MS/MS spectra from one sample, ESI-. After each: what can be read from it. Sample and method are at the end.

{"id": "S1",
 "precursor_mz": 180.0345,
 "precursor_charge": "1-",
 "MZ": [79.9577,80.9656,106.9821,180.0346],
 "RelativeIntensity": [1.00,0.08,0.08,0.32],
 "annotation": ["","HO3S- (C5H9NO lost)","C2H3O3S- (C3H7NO lost)","precursor"]}
-> Ion C5H10NO4S-, likely [M-H]- of C5H11NO4S; structure open. (p = 0.91). tR 5.8 min. CE 53.
Possible structures for C5H11NO4S [M-H]- (probability): Acamprosate, CC(=O)NCCCS(=O)(=O)O 18% | 2-(propanoylamino)ethanesulfonic acid, CCC(=O)NCCS(=O)(=O)O 10% | 2-(2-oxopropylamino)ethanesulfonic acid, CC(=O)CNCCS(=O)(=O)O 5% | not listed 67%

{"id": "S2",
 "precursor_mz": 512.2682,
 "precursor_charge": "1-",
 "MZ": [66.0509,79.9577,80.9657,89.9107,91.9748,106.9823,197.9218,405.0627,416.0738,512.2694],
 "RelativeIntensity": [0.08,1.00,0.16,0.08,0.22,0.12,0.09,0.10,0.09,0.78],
 "annotation": ["","","HO3S-","","","","","","","precursor"]}
-> Ion C26H42NO7S-, likely [M-H]- of C26H43NO7S; structure open. Class: Steroids and steroid derivatives. (p = 0.94). tR 5.9 min. CE 53.
Possible structures for C26H43NO7S [M-H]- (probability): CC(C=CC(=O)NCCS(=O)(=O)O)C1CCC2C3C(O)C(O)C4CC(O)CCC4(C)C3CCC12C 9% | CC(CCC(=O)NCCS(=O)(=O)O)C1CCC2C3C(O)C=C4CC(O)CCC4(C)C3CC(O)C12C (in silico) 4% | not listed 87%

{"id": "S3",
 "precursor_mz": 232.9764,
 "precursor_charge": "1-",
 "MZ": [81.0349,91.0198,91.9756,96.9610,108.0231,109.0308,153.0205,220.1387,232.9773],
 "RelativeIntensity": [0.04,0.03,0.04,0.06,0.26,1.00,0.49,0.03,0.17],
 "annotation": ["","","","HO4S- (C7H4O3 lost)","","C6H5O2- (CO5S lost)","C7H5O4- (SO3 lost)","","precursor"]}
-> Composition C7H5O7S-; not identified further. Class: Organic sulfuric acids and derivatives. (p = 0.96). tR 6.2 min. CE 53.

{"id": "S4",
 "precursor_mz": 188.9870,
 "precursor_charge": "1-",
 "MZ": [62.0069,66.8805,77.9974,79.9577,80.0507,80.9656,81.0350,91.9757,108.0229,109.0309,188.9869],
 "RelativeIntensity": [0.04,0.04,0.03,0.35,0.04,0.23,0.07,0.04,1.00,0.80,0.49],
 "annotation": ["","","","","","HO3S- (C6H4O2 lost)","C5H5O- (CO4S lost)","","C6H4O2-•","","precursor"]}
-> Composition C6H5O5S-; not identified further. Class: Benzene and substituted derivatives. (p = 0.92). tR 6.3 min. CE 53.

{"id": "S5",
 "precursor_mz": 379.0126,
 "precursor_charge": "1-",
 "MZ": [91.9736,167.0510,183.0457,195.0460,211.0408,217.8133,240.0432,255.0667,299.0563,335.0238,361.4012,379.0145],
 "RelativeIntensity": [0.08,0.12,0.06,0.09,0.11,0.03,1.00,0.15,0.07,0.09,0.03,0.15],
 "annotation": ["","C12H7O-","C12H7O2- (C4H4O7S lost)","C13H7O2- (C3H4O7S lost)","C13H7O3- (C3H4O6S lost)","","C14H8O4-•","C15H11O4- (CO5S lost)","C16H11O6- (SO3 lost)","C15H11O7S- (CO2 lost)","","precursor"]}
-> Ion C16H11O9S-, likely [M-H]- of C16H12O9S; structure open. (p = 0.79). tR 6.4 min. CE 53.

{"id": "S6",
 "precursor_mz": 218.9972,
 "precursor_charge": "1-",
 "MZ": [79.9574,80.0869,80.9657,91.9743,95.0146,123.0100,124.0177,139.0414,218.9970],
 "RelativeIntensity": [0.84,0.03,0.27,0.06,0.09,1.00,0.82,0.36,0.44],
 "annotation": ["","","HO3S- (C7H6O3 lost)","","C5H3O2- (C2H4O4S lost)","","C6H4O3-•","C7H7O3- (SO3 lost)","precursor"]}
-> Ion C7H7O6S-, likely [M-H]- of C7H8O6S; structure open. Class: Organic sulfuric acids and derivatives. (p = 0.94). tR 6.6 min. CE 53.
Possible structures for C7H8O6S [M-H]- (probability): (4-hydroxy-2-methoxyphenyl) hydrogen sulfate, COc1cc(O)ccc1OS(=O)(=O)O 14% | COc1cc(OS(=O)(=O)O)ccc1O (in silico) 9% | not listed 77%

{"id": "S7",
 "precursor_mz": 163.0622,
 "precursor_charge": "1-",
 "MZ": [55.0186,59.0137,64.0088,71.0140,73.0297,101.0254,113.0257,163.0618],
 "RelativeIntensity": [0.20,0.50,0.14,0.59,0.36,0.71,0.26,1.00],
 "annotation": ["C3H3O- (C3H8O4 lost)","C2H3O2- (C4H8O3 lost)","","C3H3O2- (C3H8O3 lost)","C3H5O2- (C3H6O3 lost)","C4H5O3- (C2H6O2 lost)","C5H5O3- (CH6O2 lost)","precursor"]}
-> Composition C6H11O5-; not identified further. (p = 0.92). tR 6.6 min. CE 53.

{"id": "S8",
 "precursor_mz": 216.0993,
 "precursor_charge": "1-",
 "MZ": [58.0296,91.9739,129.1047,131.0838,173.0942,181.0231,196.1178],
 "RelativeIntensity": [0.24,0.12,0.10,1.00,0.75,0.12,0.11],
 "annotation": ["C2H4NO- (C6H10N2O3 lost)","","C6H13N2O- (C2HNO3 lost)","C5H11N2O2- (C3H3NO2 lost)","C7H13N2O3- (HNCO lost)","",""]}
-> Acetylcitrulline, CC(=O)NC(CCCNC(N)=O)C(=O)O; C8H15N3O4, [M-H]-. No standard was run. Class: Carboxylic acids and derivatives. (p = 0.94). tR 6.7 min. CE 53.
Possible structures for C8H15N3O4 [M-H]- (probability): Acetylcitrulline, CC(=O)NC(CCCNC(N)=O)C(=O)O 94% | not listed 6%

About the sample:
Species: Rattus norvegicus
Instrument: Thermo Q Exactive Orbitrap
Sample metadata: treatment: fluoxetine; material: serum; health: control (group housed); dose: 15 mg/kg/day; time: 3 weeks treatment; group: Control
Dataset: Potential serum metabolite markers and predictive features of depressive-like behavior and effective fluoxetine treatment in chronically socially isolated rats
